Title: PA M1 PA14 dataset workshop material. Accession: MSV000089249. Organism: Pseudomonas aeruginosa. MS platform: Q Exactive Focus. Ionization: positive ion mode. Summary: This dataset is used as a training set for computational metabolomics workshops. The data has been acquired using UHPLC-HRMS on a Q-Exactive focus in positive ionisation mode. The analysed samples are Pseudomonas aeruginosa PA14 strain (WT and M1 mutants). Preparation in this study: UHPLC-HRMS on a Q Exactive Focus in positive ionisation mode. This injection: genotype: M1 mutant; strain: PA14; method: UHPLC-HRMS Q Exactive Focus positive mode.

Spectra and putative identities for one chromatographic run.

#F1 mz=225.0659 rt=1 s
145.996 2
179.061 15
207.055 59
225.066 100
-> Likely formula C13H8N2O2 ([M+H]+, ion C13H9N2O2+).
Candidates, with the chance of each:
- phenazine-1-carboxylic acid, O=C(O)c1cccc2nc3ccccc3nc12 as [M+H]+, p=0.41
- 2-(4-hydroxyphenylazo)benzoic acid, O=C(O)c1ccccc1N=Nc1ccc(O)cc1 as [M+H-H2O]+, p=0.13
- something else, p=0.46
Assigned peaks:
- m/z 225.066 C13H9N2O2+ (precursor)
- m/z 207.055 C13H7N2O+ loss of H2O
- m/z 179.061 C12H7N2+ loss of CH2O2

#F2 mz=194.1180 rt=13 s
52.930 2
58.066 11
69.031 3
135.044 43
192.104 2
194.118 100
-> Likely formula C11H15NO2 ([M+H]+, ion C11H16NO2+).
Candidates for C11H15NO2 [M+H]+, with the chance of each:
- 1,3-Benzodioxolylbutanamine, CCC(N)Cc1ccc2c(c1)OCO2, p=0.11
- CNC(C)Cc1cccc(C(=O)O)c1 (in silico), p=0.07
- 3-[[ethyl(methyl)amino]methyl]benzoic acid, CCN(C)Cc1cccc(C(=O)O)c1, p=0.04
- something else, p=0.78
Assigned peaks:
- m/z 194.118 C11H16NO2+ (precursor)
- m/z 135.044 C8H7O2+ loss of C3H9N
- m/z 58.066 C3H8N+ loss of C8H8O2

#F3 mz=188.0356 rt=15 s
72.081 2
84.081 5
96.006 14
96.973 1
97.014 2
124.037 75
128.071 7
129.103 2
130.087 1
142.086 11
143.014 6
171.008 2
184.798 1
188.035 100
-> Best structure, with high confidence: Methionine sulfoxide, C[S+]([O-])CCC(N)C(=O)O (C5H11NO3S, [M+Na]+). Class: Carboxylic acids and derivatives.
Candidates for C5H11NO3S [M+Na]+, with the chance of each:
- Methionine sulfoxide, C[S+]([O-])CCC(N)C(=O)O, p=0.90
- something else, p=0.10
Assigned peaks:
- m/z 188.035 C5H11NNaO3S+ (precursor)
- m/z 143.014 C4H8NaO2S+ loss of CH3NO
- m/z 124.037 C4H7NNaO2+ loss of CH4OS
- m/z 96.006 C2H3NNaO2+ loss of C3H8OS
- m/z 84.081 C5H10N+ loss of HNaO3S

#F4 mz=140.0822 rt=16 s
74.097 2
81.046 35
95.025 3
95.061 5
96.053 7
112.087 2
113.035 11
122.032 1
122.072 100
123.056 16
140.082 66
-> Likely formula C6H9N3O ([M+H]+, ion C6H10N3O+).
Candidates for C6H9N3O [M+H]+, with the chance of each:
- 2-amino-1-(1H-imidazol-5-yl)propan-1-one, CC(N)C(=O)c1cnc[nH]1, p=0.12
- 4-Amino-5-hydroxymethyl-2-methylpyrimidine, Cc1ncc(CO)c(=N)[nH]1, p=0.05
- something else, p=0.83
Assigned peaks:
- m/z 140.082 C6H10N3O+ (precursor)
- m/z 123.056 C6H7N2O+ loss of NH3
- m/z 122.072 C6H8N3+ loss of H2O
- m/z 95.061 C5H7N2+ loss of CH3NO
- m/z 81.046 C4H5N2+ loss of C2H5NO

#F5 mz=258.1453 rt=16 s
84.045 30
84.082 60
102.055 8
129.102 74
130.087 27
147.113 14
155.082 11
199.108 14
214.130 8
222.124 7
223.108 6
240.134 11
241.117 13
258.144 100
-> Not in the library, but it fragments like a known compound (NC(CCCCNC(=O)CCC(N)C(=O)O)C(=O)O) offset by -18.0106 = -H2O. That gives C11H20N3O4+. Treat the relationship as a lead only.
Assigned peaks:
- m/z 258.144 C11H20N3O4+ (precursor)
- m/z 147.113 C6H15N2O2+ loss of C5H5NO2
- m/z 130.087 C6H12NO2+ loss of C5H8N2O2
- m/z 129.102 C6H13N2O+ loss of C5H7NO3
- m/z 102.055 C4H8NO2+ loss of C7H12N2O2
- m/z 84.082 C5H10N+ loss of C6H10N2O4
- m/z 84.045 C4H6NO+ loss of C7H14N2O3

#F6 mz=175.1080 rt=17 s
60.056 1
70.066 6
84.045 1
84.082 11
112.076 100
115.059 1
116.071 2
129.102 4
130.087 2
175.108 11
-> The ion is C7H15N2O3+. Class: Carboxylic acids and derivatives.
Candidates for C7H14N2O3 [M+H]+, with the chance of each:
- N-epsilon-Formyl-L-lysine, NC(CCCCNC=O)C(=O)O, p=0.27
- something else, p=0.73
Assigned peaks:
- m/z 175.108 C7H15N2O3+ (precursor)
- m/z 129.102 C6H13N2O+ loss of CH2O2
- m/z 112.076 C6H10NO+ loss of CH5NO2
- m/z 84.082 C5H10N+ loss of C2H5NO3
- m/z 70.066 C4H8N+ loss of C3H7NO3

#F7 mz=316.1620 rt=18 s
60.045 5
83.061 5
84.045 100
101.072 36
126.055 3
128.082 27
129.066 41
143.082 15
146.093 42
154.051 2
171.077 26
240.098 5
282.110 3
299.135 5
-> The ion is C12H22N5O5+. Class: Carboxylic acids and derivatives.
Assigned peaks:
- m/z 299.135 C12H19N4O5+ loss of NH3
- m/z 240.098 C10H14N3O4+ loss of C2H8N2O
- m/z 171.077 C7H11N2O3+ loss of C5H11N3O2
- m/z 146.093 C5H12N3O2+ loss of C7H10N2O3
- m/z 143.082 C6H11N2O2+ loss of C6H11N3O3
- m/z 129.066 C5H9N2O2+ loss of C7H13N3O3
- m/z 128.082 C5H10N3O+ loss of C7H12N2O4
- m/z 101.072 C4H9N2O+
- m/z 84.045 C4H6NO+
- m/z 83.061 C4H7N2+
- m/z 60.045 C2H6NO+

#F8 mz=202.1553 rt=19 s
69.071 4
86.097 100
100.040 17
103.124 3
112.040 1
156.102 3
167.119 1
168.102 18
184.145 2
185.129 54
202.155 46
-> Likely formula C9H19N3O2 ([M+H]+, ion C9H20N3O2+). Class: Carboxylic acids and derivatives.
Candidates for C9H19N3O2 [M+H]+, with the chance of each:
- NCCCCCNC(=O)CCC(N)=O (in silico), p=0.18
- something else, p=0.82
Assigned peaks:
- m/z 202.155 C9H20N3O2+ (precursor)
- m/z 185.129 C9H17N2O2+ loss of NH3
- m/z 100.040 C4H6NO2+ loss of C5H14N2
- m/z 86.097 C5H12N+ loss of C4H8N2O2

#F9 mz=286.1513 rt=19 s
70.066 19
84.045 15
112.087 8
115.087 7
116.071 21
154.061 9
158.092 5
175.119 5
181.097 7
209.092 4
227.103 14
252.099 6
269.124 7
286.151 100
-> Likely formula C11H19N5O4 ([M+H]+, ion C11H20N5O4+). Class: Carboxylic acids and derivatives.
Candidates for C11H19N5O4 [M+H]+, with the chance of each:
- NC(N)=NCCCC(NC(=O)C1CCC(=O)N1)C(=O)O, p=0.17
- something else, p=0.83
Assigned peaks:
- m/z 286.151 C11H20N5O4+ (precursor)
- m/z 269.124 C11H17N4O4+ loss of NH3
- m/z 227.103 C10H15N2O4+ loss of CH5N3
- m/z 209.092 C10H13N2O3+ loss of CH7N3O
- m/z 181.097 C9H13N2O2+ loss of C2H7N3O2
- m/z 175.119 C6H15N4O2+ loss of C5H5NO2
- m/z 158.092 C6H12N3O2+ loss of C5H8N2O2
- m/z 154.061 C6H8N3O2+ loss of C5H12N2O2
- m/z 116.071 C5H10NO2+ loss of C6H10N4O2
- m/z 115.087 C5H11N2O+ loss of C6H9N3O3
- m/z 112.087 C5H10N3+ loss of C6H10N2O4
- m/z 84.045 C4H6NO+
- m/z 70.066 C4H8N+

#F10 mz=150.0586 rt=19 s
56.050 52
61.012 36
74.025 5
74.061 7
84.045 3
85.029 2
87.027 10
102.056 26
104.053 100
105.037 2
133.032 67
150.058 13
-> [M+H]+, C5H11NO2S, C(N)(CCSC)C(=O)O, Methionine [level 2]. Class: Organic acids and derivatives / Carboxylic acids and derivatives.
Assigned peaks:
- m/z 150.058 C5H12NO2S+ (precursor)
- m/z 133.032 C5H9O2S+ loss of NH3
- m/z 105.037 C4H9OS+ loss of CH3NO
- m/z 104.053 C4H10NS+ loss of CH2O2
- m/z 102.056 C4H8NO2+ loss of CH4S
- m/z 87.027 C4H7S+ loss of CH5NO2
- m/z 85.029 C4H5O2+ loss of CH7NS
- m/z 84.045 C4H6NO+ loss of CH6OS
- m/z 74.061 C3H8NO+ loss of C2H4OS
- m/z 74.025 C2H4NO2+ loss of C3H8S
- m/z 61.012 C2H5S+ loss of C3H7NO2
- m/z 56.050 C3H6N+ loss of C2H6O2S

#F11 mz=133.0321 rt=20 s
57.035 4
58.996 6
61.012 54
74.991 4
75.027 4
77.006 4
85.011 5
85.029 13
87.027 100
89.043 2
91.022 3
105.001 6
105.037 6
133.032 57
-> Likely formula C5H8O2S ([M+H]+, ion C5H9O2S+). Class: Lactones.
Candidates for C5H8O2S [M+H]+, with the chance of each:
- 3-methylsulfanyloxolan-2-one, CSC1CCOC1=O, p=0.42
- something else, p=0.58
Assigned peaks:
- m/z 133.032 C5H9O2S+ (precursor)
- m/z 105.037 C4H9OS+ loss of CO
- m/z 105.001 C3H5O2S+ loss of C2H4
- m/z 87.027 C4H7S+ loss of CH2O2
- m/z 85.029 C4H5O2+ loss of CH4S
- m/z 85.011 C4H5S+ loss of CH4O2
- m/z 61.012 C2H5S+ loss of C3H4O2
- m/z 58.996 C2H3S+ loss of C3H6O2
- m/z 57.035 C3H5O+ loss of C2H4OS

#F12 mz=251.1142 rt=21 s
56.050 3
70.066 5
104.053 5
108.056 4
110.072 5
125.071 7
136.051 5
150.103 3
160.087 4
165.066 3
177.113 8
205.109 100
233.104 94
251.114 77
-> Likely formula C11H14N4O3 ([M+H]+, ion C11H15N4O3+). Class: Carboxylic acids and derivatives.
Assigned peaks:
- m/z 251.114 C11H15N4O3+ (precursor)
- m/z 233.104 C11H13N4O2+ loss of H2O
- m/z 205.109 C10H13N4O+ loss of CH2O2
- m/z 136.051 C6H6N3O+ loss of C5H9NO2
- m/z 125.071 C6H9N2O+ loss of C5H6N2O2
- m/z 110.072 C5H8N3+ loss of C6H7NO3
- m/z 70.066 C4H8N+ loss of C7H7N3O3

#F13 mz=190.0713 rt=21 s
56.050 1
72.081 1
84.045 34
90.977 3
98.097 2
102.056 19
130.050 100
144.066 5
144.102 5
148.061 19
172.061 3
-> Putatively N-acetyl-dl-glutamic acid (C7H11NO5, [M+H]+): CC(O)=NC(CCC(=O)O)C(=O)O. Class: Carboxylic acids and derivatives.
Assigned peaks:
- m/z 172.061 C7H10NO4+ loss of H2O
- m/z 148.061 C5H10NO4+ loss of C2H2O
- m/z 144.066 C6H10NO3+ loss of CH2O2
- m/z 130.050 C5H8NO3+ from *CC(N=C(C)O)C(=O)O
- m/z 102.056 C4H8NO2+ loss of C3H4O3
- m/z 84.045 C4H6NO+ loss of C3H6O4

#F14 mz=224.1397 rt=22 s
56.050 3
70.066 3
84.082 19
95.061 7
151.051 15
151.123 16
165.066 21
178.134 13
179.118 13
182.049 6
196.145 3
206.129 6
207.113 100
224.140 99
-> The ion is C11H18N3O2+.
Assigned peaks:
- m/z 224.140 C11H18N3O2+ (precursor)
- m/z 207.113 C11H15N2O2+ loss of NH3
- m/z 206.129 C11H16N3O+ loss of H2O
- m/z 179.118 C10H15N2O+ loss of CH3NO
- m/z 178.134 C10H16N3+ loss of CH2O2
- m/z 165.066 C8H9N2O2+ loss of C3H9N
- m/z 151.123 C9H15N2+ loss of C2H3NO2
- m/z 151.051 C7H7N2O2+ loss of C4H11N
- m/z 95.061 C5H7N2+ loss of C6H11NO2
- m/z 84.082 C5H10N+ loss of C6H8N2O2

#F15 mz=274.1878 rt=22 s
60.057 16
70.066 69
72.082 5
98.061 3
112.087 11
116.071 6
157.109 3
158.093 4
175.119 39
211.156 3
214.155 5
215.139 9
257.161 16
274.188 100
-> Likely formula C11H23N5O3 ([M+H]+, ion C11H24N5O3+). Class: Carboxylic acids and derivatives.
Candidates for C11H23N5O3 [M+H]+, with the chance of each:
- Arg-Val, CC(C)C(NC(=O)C(N)CCCNC(=N)N)C(=O)O, p=0.20
- something else, p=0.80
Assigned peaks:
- m/z 274.188 C11H24N5O3+ (precursor)
- m/z 257.161 C11H21N4O3+ loss of NH3
- m/z 215.139 C10H19N2O3+ loss of CH5N3
- m/z 214.155 C10H20N3O2+ loss of CH4N2O
- m/z 211.156 C10H19N4O+ loss of CH5NO2
- m/z 175.119 C6H15N4O2+ loss of C5H9NO
- m/z 158.093 C6H12N3O2+ loss of C5H12N2O
- m/z 157.109 C6H13N4O+ loss of C5H11NO2
- m/z 116.071 C5H10NO2+ loss of C6H14N4O
- m/z 112.087 C5H10N3+ loss of C6H14N2O3
- m/z 98.061 C5H8NO+ loss of C6H16N4O2
- m/z 72.082 C4H10N+
- m/z 70.066 C4H8N+

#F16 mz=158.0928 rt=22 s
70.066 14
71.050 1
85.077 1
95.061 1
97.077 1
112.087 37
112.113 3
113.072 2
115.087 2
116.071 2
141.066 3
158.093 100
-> Likely formula C6H11N3O2 ([M+H]+, ion C6H12N3O2+). Class: Carboxylic acids and derivatives.
Candidates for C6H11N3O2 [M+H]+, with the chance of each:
- 2-amino-5-(cyanoamino)pentanoic acid, N#CNCCCC(N)C(=O)O, p=0.30
- NC1=NCCCC(C(=O)O)N1, p=0.23
- 2-amino-2-(propyliminomethylimino)acetic acid, CCCN=CN=C(N)C(=O)O, p=0.04
- something else, p=0.43
Assigned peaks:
- m/z 158.093 C6H12N3O2+ (precursor)
- m/z 141.066 C6H9N2O2+ loss of NH3
- m/z 116.071 C5H10NO2+ loss of CH2N2
- m/z 115.087 C5H11N2O+ loss of HNCO
- m/z 113.072 C5H9N2O+ loss of CH3NO
- m/z 112.087 C5H10N3+ loss of CH2O2
- m/z 70.066 C4H8N+ loss of C2H4N2O2

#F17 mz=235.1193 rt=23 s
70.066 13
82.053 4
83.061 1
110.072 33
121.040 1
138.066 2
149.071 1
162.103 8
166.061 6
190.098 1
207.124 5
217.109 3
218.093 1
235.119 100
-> The ion is C11H15N4O2+. Class: Carboxylic acids and derivatives.
Assigned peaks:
- m/z 235.119 C11H15N4O2+ (precursor)
- m/z 217.109 C11H13N4O+ loss of H2O
- m/z 207.124 C10H15N4O+ loss of CO
- m/z 166.061 C7H8N3O2+ loss of C4H7N
- m/z 162.103 C9H12N3+ loss of C2H3NO2
- m/z 138.066 C6H8N3O+ loss of C5H7NO
- m/z 110.072 C5H8N3+ loss of C6H7NO2
- m/z 70.066 C4H8N+ loss of C7H7N3O2

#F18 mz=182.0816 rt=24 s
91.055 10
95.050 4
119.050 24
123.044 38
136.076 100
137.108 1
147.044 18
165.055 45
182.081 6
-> Level 2: Tyrosine | C9H11NO3 | [M+H]+ | NC(Cc1ccc(O)cc1)C(=O)O. Class: Carboxylic acids and derivatives.
Assigned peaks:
- m/z 182.081 C9H12NO3+ (precursor)
- m/z 165.055 C9H9O3+ loss of NH3
- m/z 147.044 C9H7O2+ loss of H2O + NH3
- m/z 136.076 C8H10NO+ loss of CH2O2
- m/z 123.044 C7H7O2+ loss of C2H5NO
- m/z 119.050 C8H7O+ loss of CH5NO2
- m/z 95.050 C6H7O+ loss of C3H5NO2
- m/z 91.055 C7H7+ loss of C2H5NO3

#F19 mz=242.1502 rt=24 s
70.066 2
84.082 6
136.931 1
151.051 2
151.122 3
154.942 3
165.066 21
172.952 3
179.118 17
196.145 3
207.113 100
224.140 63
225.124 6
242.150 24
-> The ion is C11H20N3O3+.
Assigned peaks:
- m/z 242.150 C11H20N3O3+ (precursor)
- m/z 225.124 C11H17N2O3+ loss of NH3
- m/z 224.140 C11H18N3O2+ loss of H2O
- m/z 207.113 C11H15N2O2+ loss of H2O + NH3
- m/z 179.118 C10H15N2O+ loss of CH5NO2
- m/z 165.066 C8H9N2O2+ loss of C3H11NO
- m/z 84.082 C5H10N+ loss of C6H10N2O3

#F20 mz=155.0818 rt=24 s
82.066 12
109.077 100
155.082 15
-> Likely formula C7H10N2O2 ([M+H]+, ion C7H11N2O2+).
Assigned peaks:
- m/z 155.082 C7H11N2O2+ (precursor)
- m/z 109.077 C6H9N2+ loss of CH2O2
- m/z 82.066 C5H8N+ loss of C2H3NO2

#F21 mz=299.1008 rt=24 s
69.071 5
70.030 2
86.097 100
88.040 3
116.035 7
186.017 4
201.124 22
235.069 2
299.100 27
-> Likely formula C9H19N2O7P ([M+H]+, ion C9H20N2O7P+). Class: Carboxylic acids and derivatives.
Candidates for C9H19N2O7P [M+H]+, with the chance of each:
- CCC(C)C(N)C(=O)NC(COP(=O)(O)O)C(=O)O (in silico), p=0.19
- CC(C)CC(N)C(=O)NC(COP(=O)(O)O)C(=O)O (in silico), p=0.04
- something else, p=0.77
Assigned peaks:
- m/z 299.100 C9H20N2O7P+ (precursor)
- m/z 201.124 C9H17N2O3+ loss of H3PO4
- m/z 186.017 C3H9NO6P+ loss of C6H11NO
- m/z 116.035 C4H6NO3+ loss of C5H14NO4P
- m/z 86.097 C5H12N+
- m/z 69.071 C5H9+

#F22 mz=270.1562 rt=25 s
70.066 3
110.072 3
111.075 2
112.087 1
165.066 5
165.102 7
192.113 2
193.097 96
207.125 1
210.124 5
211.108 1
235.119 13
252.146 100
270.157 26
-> Likely formula C11H19N5O3 ([M+H]+, ion C11H20N5O3+).
Candidates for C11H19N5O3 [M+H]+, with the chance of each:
- N=C(N)NCCCC1NC(=O)C2(O)CCCN2C1=O (in silico), p=0.16
- N=C(N)NCCCC1(O)NC(=O)C2CCCN2C1=O (in silico), p=0.03
- something else, p=0.81
Assigned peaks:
- m/z 270.157 C11H20N5O3+ (precursor)
- m/z 252.146 C11H18N5O2+ loss of H2O
- m/z 235.119 C11H15N4O2+ loss of H2O + NH3
- m/z 210.124 C10H16N3O2+ loss of CH4N2O
- m/z 193.097 C10H13N2O2+ loss of CH7N3O
- m/z 165.102 C9H13N2O+ loss of C2H7N3O2
- m/z 165.066 C8H9N2O2+ loss of C3H11N3O

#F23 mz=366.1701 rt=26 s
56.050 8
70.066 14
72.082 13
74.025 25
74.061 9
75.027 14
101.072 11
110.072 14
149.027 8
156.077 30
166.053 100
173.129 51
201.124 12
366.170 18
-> Likely formula C14H27N3O6S ([M+H]+, ion C14H28N3O6S+). Class: Polypeptides.
Candidates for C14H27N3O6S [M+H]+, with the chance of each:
- CC(C)C(NC(=O)C(N)C(C)O)C(=O)NC(CCS(C)=O)C(=O)O (in silico), p=0.18
- something else, p=0.82
Assigned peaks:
- m/z 366.170 C14H28N3O6S+ (precursor)
- m/z 201.124 C9H17N2O3+ loss of C5H11NO3S
- m/z 173.129 C8H17N2O2+ loss of C6H11NO4S
- m/z 166.053 C5H12NO3S+
- m/z 156.077 C6H10N3O2+
- m/z 149.027 C5H9O3S+
- m/z 110.072 C5H8N3+
- m/z 101.072 C4H9N2O+
- m/z 75.027 C3H7S+
- m/z 74.061 C3H8NO+
- m/z 74.025 C2H4NO2+
- m/z 72.082 C4H10N+
- m/z 70.066 C4H8N+
- m/z 56.050 C3H6N+

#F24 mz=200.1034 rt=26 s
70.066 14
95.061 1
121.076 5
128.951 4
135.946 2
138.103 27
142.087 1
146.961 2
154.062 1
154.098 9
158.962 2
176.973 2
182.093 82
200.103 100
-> Likely formula C8H13N3O3 ([M+H]+, ion C8H14N3O3+). Class: Carboxylic acids and derivatives.
Assigned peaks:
- m/z 200.103 C8H14N3O3+ (precursor)
- m/z 182.093 C8H12N3O2+ loss of H2O
- m/z 154.098 C7H12N3O+ loss of CH2O2
- m/z 138.103 C7H12N3+ loss of CH2O3
- m/z 121.076 C7H9N2+ loss of CH5NO3
- m/z 70.066 C4H8N+ loss of C4H6N2O3

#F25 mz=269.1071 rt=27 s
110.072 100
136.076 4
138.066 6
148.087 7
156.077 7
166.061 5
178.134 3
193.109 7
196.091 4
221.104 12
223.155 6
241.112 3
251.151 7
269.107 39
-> Likely formula C11H16N4O2S ([M+H]+, ion C11H17N4O2S+). Class: Carboxylic acids and derivatives.
Candidates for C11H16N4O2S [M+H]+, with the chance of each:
- CSCCC1NC(=O)C(Cc2cnc[nH]2)NC1=O (in silico), p=0.17
- something else, p=0.83
Assigned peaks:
- m/z 269.107 C11H17N4O2S+ (precursor)
- m/z 221.104 C10H13N4O2+ loss of CH4S
- m/z 193.109 C9H13N4O+ loss of C2H4OS
- m/z 166.061 C7H8N3O2+ loss of C4H9NS
- m/z 156.077 C6H10N3O2+ loss of C5H7NS
- m/z 148.087 C8H10N3+ loss of C3H7NO2S
- m/z 138.066 C6H8N3O+ loss of C5H9NOS
- m/z 110.072 C5H8N3+ loss of C6H9NO2S

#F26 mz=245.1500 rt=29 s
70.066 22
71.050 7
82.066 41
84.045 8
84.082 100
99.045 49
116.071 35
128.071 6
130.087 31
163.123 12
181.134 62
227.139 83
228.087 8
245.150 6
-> Likely formula C11H20N2O4 ([M+H]+, ion C11H21N2O4+). Class: Carboxylic acids and derivatives.
Candidates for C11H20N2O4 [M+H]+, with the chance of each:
- 2-amino-6-(4-oxopentanoylamino)hexanoic acid, CC(=O)CCC(=O)NCCCCC(N)C(=O)O, p=0.28
- 6-amino-2-(4-oxopentanoylamino)hexanoic acid, CC(=O)CCC(=O)NC(CCCCN)C(=O)O, p=0.22
- something else, p=0.50
Assigned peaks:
- m/z 245.150 C11H21N2O4+ (precursor)
- m/z 227.139 C11H19N2O3+ loss of H2O
- m/z 181.134 C10H17N2O+ loss of CH2O2 + H2O
- m/z 163.123 C10H15N2+ loss of CH6O4
- m/z 130.087 C6H12NO2+ loss of C5H9NO2
- m/z 128.071 C6H10NO2+ loss of C5H11NO2
- m/z 116.071 C5H10NO2+ loss of C6H11NO2
- m/z 99.045 C5H7O2+ loss of C6H14N2O2
- m/z 84.082 C5H10N+ loss of C6H11NO4
- m/z 84.045 C4H6NO+ loss of C7H15NO3
- m/z 82.066 C5H8N+ loss of C6H13NO4
- m/z 71.050 C4H7O+ loss of C7H14N2O3
- m/z 70.066 C4H8N+ loss of C7H13NO4

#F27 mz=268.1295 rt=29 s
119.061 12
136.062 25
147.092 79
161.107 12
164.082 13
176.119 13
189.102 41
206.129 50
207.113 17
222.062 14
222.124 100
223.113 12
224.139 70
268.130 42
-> Likely formula C12H17N3O4 ([M+H]+, ion C12H18N3O4+).
Assigned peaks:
- m/z 268.130 C12H18N3O4+ (precursor)
- m/z 224.139 C11H18N3O2+ loss of CO2
- m/z 222.124 C11H16N3O2+ loss of CH2O2
- m/z 207.113 C11H15N2O2+ loss of CH3NO2
- m/z 206.129 C11H16N3O+ loss of CH2O3
- m/z 189.102 C11H13N2O+ loss of CH5NO3
- m/z 176.119 C10H14N3+ loss of C2H4O4
- m/z 164.082 C8H10N3O+ loss of C4H8O3
- m/z 161.107 C10H13N2+ loss of C2H5NO4
- m/z 147.092 C9H11N2+ loss of C3H7NO4
- m/z 119.061 C7H7N2+ loss of C5H11NO4

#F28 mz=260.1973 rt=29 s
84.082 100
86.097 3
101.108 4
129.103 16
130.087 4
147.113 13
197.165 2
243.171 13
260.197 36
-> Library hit: H-Lys-Leu-OH; C12H25N3O3; [M+H]+; CC(C)CC(NC(=O)C(N)CCCCN)C(=O)O. A positional isomer or stereoisomer could give the same spectrum. Compound class: Organic acids and derivatives / Carboxylic acids and derivatives.
Assigned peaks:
- m/z 260.197 C12H26N3O3+ (precursor)
- m/z 243.171 C12H23N2O3+ loss of NH3
- m/z 197.165 C11H21N2O+ loss of CH5NO2
- m/z 147.113 C6H15N2O2+ loss of C6H11NO
- m/z 130.087 C6H12NO2+ loss of C6H14N2O
- m/z 129.103 C6H13N2O+ loss of C6H13NO2
- m/z 101.108 C5H13N2+ loss of C7H13NO3
- m/z 86.097 C5H12N+ loss of C7H14N2O3
- m/z 84.082 C5H10N+ loss of C7H16N2O3

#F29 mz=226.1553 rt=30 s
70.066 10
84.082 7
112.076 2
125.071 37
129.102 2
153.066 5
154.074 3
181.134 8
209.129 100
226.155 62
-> Likely formula C11H19N3O2 ([M+H]+, ion C11H20N3O2+). Class: Carboxylic acids and derivatives.
Candidates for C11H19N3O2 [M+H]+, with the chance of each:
- NCCCCC1NC(=O)C2CCCN2C1=O, p=0.30
- something else, p=0.70
Assigned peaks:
- m/z 226.155 C11H20N3O2+ (precursor)
- m/z 209.129 C11H17N2O2+ loss of NH3
- m/z 181.134 C10H17N2O+ loss of CH3NO
- m/z 153.066 C7H9N2O2+ loss of C4H11N
- m/z 125.071 C6H9N2O+ loss of C5H11NO
- m/z 84.082 C5H10N+ loss of C6H10N2O2
- m/z 70.066 C4H8N+ loss of C7H12N2O2

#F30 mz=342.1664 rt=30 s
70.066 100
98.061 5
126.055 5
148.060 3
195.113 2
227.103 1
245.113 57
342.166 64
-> Likely formula C15H23N3O6 ([M+H]+, ion C15H24N3O6+).
Candidates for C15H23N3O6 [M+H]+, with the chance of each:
- Pro-Pro-Glu, O=C(O)CCC(NC(=O)C1CCCN1C(=O)C1CCCN1)C(=O)O, p=0.46
- something else, p=0.54
Assigned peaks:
- m/z 342.166 C15H24N3O6+ (precursor)
- m/z 245.113 C10H17N2O5+ loss of C5H7NO
- m/z 126.055 C6H8NO2+
- m/z 98.061 C5H8NO+
- m/z 70.066 C4H8N+
